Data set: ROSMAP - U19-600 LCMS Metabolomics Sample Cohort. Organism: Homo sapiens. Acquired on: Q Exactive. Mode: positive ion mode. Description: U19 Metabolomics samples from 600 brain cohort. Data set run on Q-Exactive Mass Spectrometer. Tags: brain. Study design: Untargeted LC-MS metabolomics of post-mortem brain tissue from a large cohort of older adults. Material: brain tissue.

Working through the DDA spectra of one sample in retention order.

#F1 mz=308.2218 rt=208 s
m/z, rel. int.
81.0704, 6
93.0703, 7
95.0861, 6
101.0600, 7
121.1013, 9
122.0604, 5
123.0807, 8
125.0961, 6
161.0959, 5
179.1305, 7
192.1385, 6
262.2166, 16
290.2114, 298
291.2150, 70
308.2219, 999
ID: Likely formula C18H29NO3 ([M+H]+, ion C18H30NO3+).
Peaks: 308.2219 = C18H30NO3+ precursor; 290.2114 = C18H28NO2+; 262.2166 = C17H28NO+
Candidates for C18H29NO3 [M+H]+, with the chance of each: 6% 1-hydroxy-12-(5-hydroxy-6-methylpyridin-2-yl)dodecan-6-one, Cc1nc(CCCCCCC(=O)CCCCCO)ccc1O; 4% 12-(4-hydroxyanilino)dodecanoic acid, O=C(O)CCCCCCCCCCCNc1ccc(O)cc1; 3% O=C(O)CC1(CN2CC3(CCCCC3)CC2=O)CCCCC1; 87% not listed

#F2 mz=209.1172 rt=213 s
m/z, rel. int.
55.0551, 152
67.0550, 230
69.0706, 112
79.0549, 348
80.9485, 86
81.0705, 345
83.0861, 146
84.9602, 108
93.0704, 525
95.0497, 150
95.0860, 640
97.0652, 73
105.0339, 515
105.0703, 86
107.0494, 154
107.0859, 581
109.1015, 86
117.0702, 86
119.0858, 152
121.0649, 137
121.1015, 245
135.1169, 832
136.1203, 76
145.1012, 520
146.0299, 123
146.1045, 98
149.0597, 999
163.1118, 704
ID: Likely formula C12H16O3 ([M+H]+, ion C12H17O3+).
Peaks: 163.1118 = C11H15O+; 149.0597 = C9H9O2+; 145.1012 = C11H13+; 135.1169 = C10H15+; 121.1015 = C9H13+; 121.0649 = C8H9O+; 119.0858 = C9H11+; 117.0702 = C9H9+; 109.1015 = C8H13+; 107.0859 = C8H11+; 107.0494 = C7H7O+; 105.0703 = C8H9+; 105.0339 = C7H5O+; 97.0652 = C6H9O+; 95.0860 = C7H11+; 95.0497 = C6H7O+; 93.0704 = C7H9+; 83.0861 = C6H11+; 81.0705 = C6H9+; 79.0549 = C6H7+; 69.0706 = C5H9+; 67.0550 = C5H7+; 55.0551 = C4H7+

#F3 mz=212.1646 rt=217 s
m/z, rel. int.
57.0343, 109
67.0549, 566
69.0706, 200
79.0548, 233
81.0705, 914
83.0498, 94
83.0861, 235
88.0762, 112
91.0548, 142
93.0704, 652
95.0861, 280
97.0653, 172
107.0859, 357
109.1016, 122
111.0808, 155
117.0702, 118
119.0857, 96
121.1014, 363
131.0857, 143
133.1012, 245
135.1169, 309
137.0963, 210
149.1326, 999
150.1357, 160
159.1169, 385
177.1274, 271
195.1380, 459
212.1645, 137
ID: Composition C12H22NO2+; not identified further.
Peaks: 212.1645 = C12H22NO2+ precursor; 195.1380 = C12H19O2+; 177.1274 = C12H17O+; 159.1169 = C12H15+; 149.1326 = C11H17+; 137.0963 = C9H13O+; 135.1169 = C10H15+; 133.1012 = C10H13+; 131.0857 = C10H11+; 121.1014 = C9H13+; 119.0857 = C9H11+; 117.0702 = C9H9+; 111.0808 = C7H11O+; 109.1016 = C8H13+; 107.0859 = C8H11+; 97.0653 = C6H9O+; 95.0861 = C7H11+; 93.0704 = C7H9+; 91.0548 = C7H7+; 83.0861 = C6H11+; 83.0498 = C5H7O+; 81.0705 = C6H9+; 79.0548 = C6H7+; 69.0706 = C5H9+; 67.0549 = C5H7+; 57.0343 = C3H5O+

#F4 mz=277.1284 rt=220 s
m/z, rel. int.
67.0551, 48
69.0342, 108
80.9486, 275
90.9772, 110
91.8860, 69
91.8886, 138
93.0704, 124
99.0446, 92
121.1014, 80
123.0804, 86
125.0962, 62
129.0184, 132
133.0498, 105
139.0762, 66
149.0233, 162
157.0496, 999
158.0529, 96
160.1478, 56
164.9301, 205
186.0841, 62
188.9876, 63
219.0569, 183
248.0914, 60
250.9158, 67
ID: Triethyl citrate, CCOC(=O)CC(O)(CC(=O)OCC)C(=O)OCC; C12H20O7, [M+H]+. No standard was run.
Peaks: 157.0496 = C7H9O4+; 149.0233 = C8H5O3+; 139.0762 = C8H11O2+; 133.0498 = C5H9O4+; 129.0184 = C5H5O4+; 125.0962 = C8H13O+; 123.0804 = C8H11O+; 121.1014 = C9H13+; 99.0446 = C5H7O2+; 93.0704 = C7H9+; 69.0342 = C4H5O+; 67.0551 = C5H7+
Candidates for C12H20O7 [M+H]+, with the chance of each: 92% Triethyl citrate, CCOC(=O)CC(O)(CC(=O)OCC)C(=O)OCC; 8% not listed

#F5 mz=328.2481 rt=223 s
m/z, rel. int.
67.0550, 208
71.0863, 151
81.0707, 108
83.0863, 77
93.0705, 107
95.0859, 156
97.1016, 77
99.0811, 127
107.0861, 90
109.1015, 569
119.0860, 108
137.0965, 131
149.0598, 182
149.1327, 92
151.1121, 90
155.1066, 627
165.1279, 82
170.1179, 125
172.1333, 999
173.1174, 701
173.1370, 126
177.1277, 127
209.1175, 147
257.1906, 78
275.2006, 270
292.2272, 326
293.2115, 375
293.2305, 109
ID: Composition C18H34NO4+; not identified further.
Peaks: 293.2115 = C18H29O3+; 292.2272 = C18H30NO2+; 275.2006 = C18H27O2+; 257.1906 = C18H25O+; 177.1277 = C12H17O+; 173.1174 = C9H17O3+; 172.1333 = C9H18NO2+; 170.1179 = C9H16NO2+; 165.1279 = C11H17O+; 155.1066 = C9H15O2+; 151.1121 = C10H15O+; 149.1327 = C11H17+; 149.0598 = C9H9O2+; 137.0965 = C9H13O+; 119.0860 = C9H11+; 109.1015 = C8H13+; 107.0861 = C8H11+; 99.0811 = C6H11O+; 97.1016 = C7H13+; 95.0859 = C7H11+; 93.0705 = C7H9+; 83.0863 = C6H11+; 81.0707 = C6H9+; 71.0863 = C5H11+; 67.0550 = C5H7+

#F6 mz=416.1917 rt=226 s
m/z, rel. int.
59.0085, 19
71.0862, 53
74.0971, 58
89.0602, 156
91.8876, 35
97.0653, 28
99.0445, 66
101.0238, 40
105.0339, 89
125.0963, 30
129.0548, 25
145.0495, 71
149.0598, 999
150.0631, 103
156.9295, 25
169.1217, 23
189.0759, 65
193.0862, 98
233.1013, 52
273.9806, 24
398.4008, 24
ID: Likely formula C19H26O9 ([M+NH4]+, ion C19H30NO9+). Likely class: Benzene and substituted derivatives.
Peaks: 193.0862 = C11H13O3+; 189.0759 = C8H13O5+; 149.0598 = C9H9O2+; 145.0495 = C6H9O4+; 105.0339 = C7H5O+; 99.0445 = C5H7O2+; 89.0602 = C4H9O2+; 71.0862 = C5H11+
Candidates for C19H26O9 [M+NH4]+, with the chance of each: 21% O=C(CCC(=O)OCCOCCOC(=O)c1ccccc1)OCCOCCO (in silico); 79% not listed

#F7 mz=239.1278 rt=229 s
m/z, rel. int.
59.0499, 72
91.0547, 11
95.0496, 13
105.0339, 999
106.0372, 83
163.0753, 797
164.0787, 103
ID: Likely formula C13H18O4 ([M+H]+, ion C13H19O4+).
Peaks: 163.0753 = C10H11O2+; 105.0339 = C7H5O+; 59.0499 = C3H7O+

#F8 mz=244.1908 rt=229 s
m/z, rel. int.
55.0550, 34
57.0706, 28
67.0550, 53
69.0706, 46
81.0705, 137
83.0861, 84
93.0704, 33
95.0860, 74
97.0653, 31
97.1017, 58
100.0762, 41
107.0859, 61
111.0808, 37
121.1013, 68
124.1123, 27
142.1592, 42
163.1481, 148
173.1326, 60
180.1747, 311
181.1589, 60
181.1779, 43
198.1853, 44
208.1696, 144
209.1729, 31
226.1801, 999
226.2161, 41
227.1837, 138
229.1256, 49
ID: Likely formula C13H25NO3 ([M+H]+, ion C13H26NO3+). Likely class: Fatty Acyls.
Peaks: 226.1801 = C13H24NO2+; 208.1696 = C13H22NO+; 198.1853 = C12H24NO+; 181.1589 = C12H21O+; 180.1747 = C12H22N+; 173.1326 = C13H17+; 163.1481 = C12H19+; 142.1592 = C9H20N+; 121.1013 = C9H13+; 107.0859 = C8H11+; 100.0762 = C5H10NO+; 97.1017 = C7H13+; 95.0860 = C7H11+; 83.0861 = C6H11+; 81.0705 = C6H9+; 69.0706 = C5H9+; 67.0550 = C5H7+
Candidates for C13H25NO3 [M+H]+, with the chance of each: 21% 13-amino-13-oxotridecanoic acid, NC(=O)CCCCCCCCCCCC(=O)O (in silico); 79% not listed

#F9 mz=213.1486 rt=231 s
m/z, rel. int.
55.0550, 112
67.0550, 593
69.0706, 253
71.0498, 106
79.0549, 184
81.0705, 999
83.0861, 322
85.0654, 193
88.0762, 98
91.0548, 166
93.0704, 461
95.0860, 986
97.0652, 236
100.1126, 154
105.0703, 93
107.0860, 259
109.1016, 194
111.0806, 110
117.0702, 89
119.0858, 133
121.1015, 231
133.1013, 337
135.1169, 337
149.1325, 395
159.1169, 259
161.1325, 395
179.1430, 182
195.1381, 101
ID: Composition C12H21O3+; not identified further.
Peaks: 195.1381 = C12H19O2+; 159.1169 = C12H15+; 149.1325 = C11H17+; 135.1169 = C10H15+; 133.1013 = C10H13+; 121.1015 = C9H13+; 119.0858 = C9H11+; 117.0702 = C9H9+; 111.0806 = C7H11O+; 109.1016 = C8H13+; 107.0860 = C8H11+; 105.0703 = C8H9+; 97.0652 = C6H9O+; 95.0860 = C7H11+; 93.0704 = C7H9+; 91.0548 = C7H7+; 85.0654 = C5H9O+; 83.0861 = C6H11+; 81.0705 = C6H9+; 79.0549 = C6H7+; 71.0498 = C4H7O+; 69.0706 = C5H9+; 67.0550 = C5H7+; 55.0550 = C4H7+
Candidates for C12H22O4 [M+H-H2O]+, with the chance of each: 13% Dodecanedioic acid, O=C(O)CCCCCCCCCCC(=O)O; 87% not listed

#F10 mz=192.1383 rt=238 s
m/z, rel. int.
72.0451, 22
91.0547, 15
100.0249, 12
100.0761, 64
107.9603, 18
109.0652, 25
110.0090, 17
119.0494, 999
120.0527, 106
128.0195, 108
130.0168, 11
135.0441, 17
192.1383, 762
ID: Composition C12H18NO+; not identified further.
Peaks: 192.1383 = C12H18NO+ precursor; 119.0494 = C8H7O+; 100.0761 = C5H10NO+

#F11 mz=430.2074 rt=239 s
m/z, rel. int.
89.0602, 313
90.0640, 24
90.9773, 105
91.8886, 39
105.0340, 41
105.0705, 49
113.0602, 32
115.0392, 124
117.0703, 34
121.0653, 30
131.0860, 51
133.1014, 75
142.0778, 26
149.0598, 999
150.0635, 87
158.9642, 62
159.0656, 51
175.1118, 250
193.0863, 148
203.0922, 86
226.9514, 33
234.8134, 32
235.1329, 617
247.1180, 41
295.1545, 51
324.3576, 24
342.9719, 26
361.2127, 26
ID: Likely formula C20H28O9 ([M+NH4]+, ion C20H32NO9+). Likely class: Benzene and substituted derivatives.
Peaks: 295.1545 = C16H23O5+; 247.1180 = C11H19O6+; 235.1329 = C14H19O3+; 203.0922 = C9H15O5+; 193.0863 = C11H13O3+; 175.1118 = C12H15O+; 159.0656 = C7H11O4+; 149.0598 = C9H9O2+; 133.1014 = C10H13+; 131.0860 = C10H11+; 115.0392 = C5H7O3+; 105.0705 = C8H9+; 105.0340 = C7H5O+; 89.0602 = C4H9O2+
Candidates for C20H28O9 [M+NH4]+, with the chance of each: 12% O=C(CCCC(=O)OCCOCCOC(=O)c1ccccc1)OCCOCCO (in silico); 88% not listed

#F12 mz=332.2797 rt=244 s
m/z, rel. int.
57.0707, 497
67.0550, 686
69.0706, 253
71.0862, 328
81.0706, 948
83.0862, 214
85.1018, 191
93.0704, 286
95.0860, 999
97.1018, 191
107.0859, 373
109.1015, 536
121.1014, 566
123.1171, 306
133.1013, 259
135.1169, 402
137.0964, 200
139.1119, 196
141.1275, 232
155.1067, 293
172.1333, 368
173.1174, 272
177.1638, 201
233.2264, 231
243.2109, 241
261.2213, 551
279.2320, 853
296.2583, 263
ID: Composition C18H38NO4+; not identified further.
Peaks: 296.2583 = C18H34NO2+; 279.2320 = C18H31O2+; 261.2213 = C18H29O+; 243.2109 = C18H27+; 233.2264 = C17H29+; 177.1638 = C13H21+; 173.1174 = C9H17O3+; 172.1333 = C9H18NO2+; 155.1067 = C9H15O2+; 141.1275 = C9H17O+; 139.1119 = C9H15O+; 137.0964 = C9H13O+; 135.1169 = C10H15+; 133.1013 = C10H13+; 123.1171 = C9H15+; 121.1014 = C9H13+; 109.1015 = C8H13+; 107.0859 = C8H11+; 97.1018 = C7H13+; 95.0860 = C7H11+; 93.0704 = C7H9+; 85.1018 = C6H13+; 83.0862 = C6H11+; 81.0706 = C6H9+; 71.0862 = C5H11+; 69.0706 = C5H9+; 67.0550 = C5H7+; 57.0707 = C4H9+

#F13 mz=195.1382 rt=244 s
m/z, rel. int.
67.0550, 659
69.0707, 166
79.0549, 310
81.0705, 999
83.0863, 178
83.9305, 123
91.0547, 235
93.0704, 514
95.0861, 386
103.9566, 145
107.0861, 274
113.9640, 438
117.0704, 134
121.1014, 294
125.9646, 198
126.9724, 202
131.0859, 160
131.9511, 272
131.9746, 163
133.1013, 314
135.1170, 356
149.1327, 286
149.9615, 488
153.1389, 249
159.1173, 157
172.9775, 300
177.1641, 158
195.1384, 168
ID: Composition C12H19O2+; not identified further.
Peaks: 195.1384 = C12H19O2+ precursor; 159.1173 = C12H15+; 149.1327 = C11H17+; 135.1170 = C10H15+; 133.1013 = C10H13+; 131.0859 = C10H11+; 121.1014 = C9H13+; 117.0704 = C9H9+; 107.0861 = C8H11+; 95.0861 = C7H11+; 93.0704 = C7H9+; 91.0547 = C7H7+; 83.0863 = C6H11+; 81.0705 = C6H9+; 79.0549 = C6H7+; 69.0707 = C5H9+; 67.0550 = C5H7+

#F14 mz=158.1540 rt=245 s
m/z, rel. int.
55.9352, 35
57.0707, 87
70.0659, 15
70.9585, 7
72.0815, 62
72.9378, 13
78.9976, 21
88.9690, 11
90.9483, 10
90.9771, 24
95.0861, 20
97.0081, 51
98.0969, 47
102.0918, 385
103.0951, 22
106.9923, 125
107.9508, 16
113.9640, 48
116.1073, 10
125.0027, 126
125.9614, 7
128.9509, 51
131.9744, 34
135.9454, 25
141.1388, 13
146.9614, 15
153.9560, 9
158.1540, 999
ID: Composition C9H20NO+; not identified further.
Peaks: 158.1540 = C9H20NO+ precursor; 102.0918 = C5H12NO+; 98.0969 = C6H12N+; 95.0861 = C7H11+; 72.0815 = C4H10N+; 57.0707 = C4H9+

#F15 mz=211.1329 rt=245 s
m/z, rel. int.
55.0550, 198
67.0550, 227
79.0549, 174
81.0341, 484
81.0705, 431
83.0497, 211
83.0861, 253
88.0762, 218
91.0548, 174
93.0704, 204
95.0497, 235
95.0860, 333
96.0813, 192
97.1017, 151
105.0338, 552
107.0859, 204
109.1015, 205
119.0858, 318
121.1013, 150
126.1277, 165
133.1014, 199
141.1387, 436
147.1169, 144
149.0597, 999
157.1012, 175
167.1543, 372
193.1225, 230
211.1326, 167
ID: Level 4: C12H19O3+.
Peaks: 211.1326 = C12H19O3+ precursor; 193.1225 = C12H17O2+; 157.1012 = C12H13+; 149.0597 = C9H9O2+; 147.1169 = C11H15+; 133.1014 = C10H13+; 121.1013 = C9H13+; 119.0858 = C9H11+; 109.1015 = C8H13+; 107.0859 = C8H11+; 105.0338 = C7H5O+; 97.1017 = C7H13+; 95.0860 = C7H11+; 95.0497 = C6H7O+; 93.0704 = C7H9+; 91.0548 = C7H7+; 83.0861 = C6H11+; 83.0497 = C5H7O+; 81.0705 = C6H9+; 81.0341 = C5H5O+; 79.0549 = C6H7+; 67.0550 = C5H7+; 55.0550 = C4H7+

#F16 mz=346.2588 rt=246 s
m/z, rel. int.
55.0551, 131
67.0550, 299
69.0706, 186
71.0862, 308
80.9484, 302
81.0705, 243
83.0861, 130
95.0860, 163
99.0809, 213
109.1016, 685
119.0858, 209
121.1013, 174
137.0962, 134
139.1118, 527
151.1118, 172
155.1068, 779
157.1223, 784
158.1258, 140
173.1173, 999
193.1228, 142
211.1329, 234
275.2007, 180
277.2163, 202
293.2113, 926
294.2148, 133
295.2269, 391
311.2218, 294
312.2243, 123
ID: Likely formula C18H32O5 ([M+NH4]+, ion C18H36NO5+).
Peaks: 311.2218 = C18H31O4+; 293.2113 = C18H29O3+; 275.2007 = C18H27O2+; 173.1173 = C9H17O3+; 157.1223 = C9H17O2+; 155.1068 = C9H15O2+; 151.1118 = C10H15O+; 139.1118 = C9H15O+; 137.0962 = C9H13O+; 121.1013 = C9H13+; 119.0858 = C9H11+; 109.1016 = C8H13+; 99.0809 = C6H11O+; 95.0860 = C7H11+; 83.0861 = C6H11+; 81.0705 = C6H9+; 71.0862 = C5H11+; 69.0706 = C5H9+; 67.0550 = C5H7+; 55.0551 = C4H7+

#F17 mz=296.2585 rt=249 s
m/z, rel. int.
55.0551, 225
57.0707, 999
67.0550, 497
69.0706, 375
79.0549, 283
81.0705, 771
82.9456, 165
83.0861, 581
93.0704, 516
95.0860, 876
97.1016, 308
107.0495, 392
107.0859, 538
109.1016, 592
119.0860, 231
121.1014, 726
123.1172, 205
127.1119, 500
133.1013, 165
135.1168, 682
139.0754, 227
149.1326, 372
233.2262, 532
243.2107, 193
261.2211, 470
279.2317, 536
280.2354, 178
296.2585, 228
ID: Composition C18H34NO2+; not identified further.
Peaks: 296.2585 = C18H34NO2+ precursor; 279.2317 = C18H31O2+; 261.2211 = C18H29O+; 243.2107 = C18H27+; 233.2262 = C17H29+; 149.1326 = C11H17+; 139.0754 = C8H11O2+; 135.1168 = C10H15+; 133.1013 = C10H13+; 127.1119 = C8H15O+; 123.1172 = C9H15+; 121.1014 = C9H13+; 119.0860 = C9H11+; 109.1016 = C8H13+; 107.0859 = C8H11+; 107.0495 = C7H7O+; 97.1016 = C7H13+; 95.0860 = C7H11+; 93.0704 = C7H9+; 83.0861 = C6H11+; 81.0705 = C6H9+; 79.0549 = C6H7+; 69.0706 = C5H9+; 67.0550 = C5H7+; 57.0707 = C4H9+; 55.0551 = C4H7+

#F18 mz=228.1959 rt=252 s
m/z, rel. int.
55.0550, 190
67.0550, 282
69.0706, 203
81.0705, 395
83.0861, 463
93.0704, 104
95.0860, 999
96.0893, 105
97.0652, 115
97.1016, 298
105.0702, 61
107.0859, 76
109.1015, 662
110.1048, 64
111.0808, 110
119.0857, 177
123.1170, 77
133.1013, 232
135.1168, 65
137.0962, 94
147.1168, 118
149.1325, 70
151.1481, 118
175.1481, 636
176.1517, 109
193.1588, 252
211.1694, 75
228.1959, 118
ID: Composition C13H26NO2+; not identified further. Likely class: Fatty Acyls.
Peaks: 228.1959 = C13H26NO2+ precursor; 211.1694 = C13H23O2+; 193.1588 = C13H21O+; 175.1481 = C13H19+; 151.1481 = C11H19+; 149.1325 = C11H17+; 147.1168 = C11H15+; 135.1168 = C10H15+; 133.1013 = C10H13+; 123.1170 = C9H15+; 119.0857 = C9H11+; 111.0808 = C7H11O+; 109.1015 = C8H13+; 107.0859 = C8H11+; 105.0702 = C8H9+; 97.1016 = C7H13+; 97.0652 = C6H9O+; 95.0860 = C7H11+; 93.0704 = C7H9+; 83.0861 = C6H11+; 81.0705 = C6H9+; 69.0706 = C5H9+; 67.0550 = C5H7+; 55.0550 = C4H7+

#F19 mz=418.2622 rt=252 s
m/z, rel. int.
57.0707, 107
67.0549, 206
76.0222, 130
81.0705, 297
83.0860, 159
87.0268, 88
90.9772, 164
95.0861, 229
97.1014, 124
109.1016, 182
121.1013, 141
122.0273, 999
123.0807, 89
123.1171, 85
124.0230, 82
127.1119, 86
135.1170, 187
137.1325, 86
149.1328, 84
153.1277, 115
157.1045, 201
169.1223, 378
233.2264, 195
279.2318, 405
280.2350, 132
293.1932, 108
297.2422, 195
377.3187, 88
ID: Likely formula C21H39NO5S ([M+H]+, ion C21H40NO5S+).
Peaks: 293.1932 = C18H29OS+; 279.2318 = C18H31O2+; 233.2264 = C17H29+; 169.1223 = C10H17O2+; 157.1045 = C9H17S+; 153.1277 = C10H17O+; 149.1328 = C11H17+; 137.1325 = C10H17+; 135.1170 = C10H15+; 127.1119 = C8H15O+; 123.1171 = C9H15+; 123.0807 = C8H11O+; 122.0273 = C3H8NO2S+; 121.1013 = C9H13+; 109.1016 = C8H13+; 97.1014 = C7H13+; 95.0861 = C7H11+; 87.0268 = C4H7S+; 83.0860 = C6H11+; 81.0705 = C6H9+; 76.0222 = C2H6NS+; 67.0549 = C5H7+; 57.0707 = C4H9+

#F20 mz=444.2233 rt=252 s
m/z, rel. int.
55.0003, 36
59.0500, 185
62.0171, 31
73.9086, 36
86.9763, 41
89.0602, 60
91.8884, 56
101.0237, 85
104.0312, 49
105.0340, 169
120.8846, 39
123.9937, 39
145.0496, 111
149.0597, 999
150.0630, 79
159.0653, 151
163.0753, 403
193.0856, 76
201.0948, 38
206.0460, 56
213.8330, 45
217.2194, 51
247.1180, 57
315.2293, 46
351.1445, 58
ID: Likely formula C21H30O9 ([M+NH4]+, ion C21H34NO9+). Likely class: Benzene and substituted derivatives.
Peaks: 351.1445 = C18H23O7+; 247.1180 = C11H19O6+; 206.0460 = C10H8NO4+; 193.0856 = C11H13O3+; 163.0753 = C10H11O2+; 159.0653 = C7H11O4+; 149.0597 = C9H9O2+; 145.0496 = C6H9O4+; 105.0340 = C7H5O+; 101.0237 = C4H5O3+; 89.0602 = C4H9O2+; 59.0500 = C3H7O+
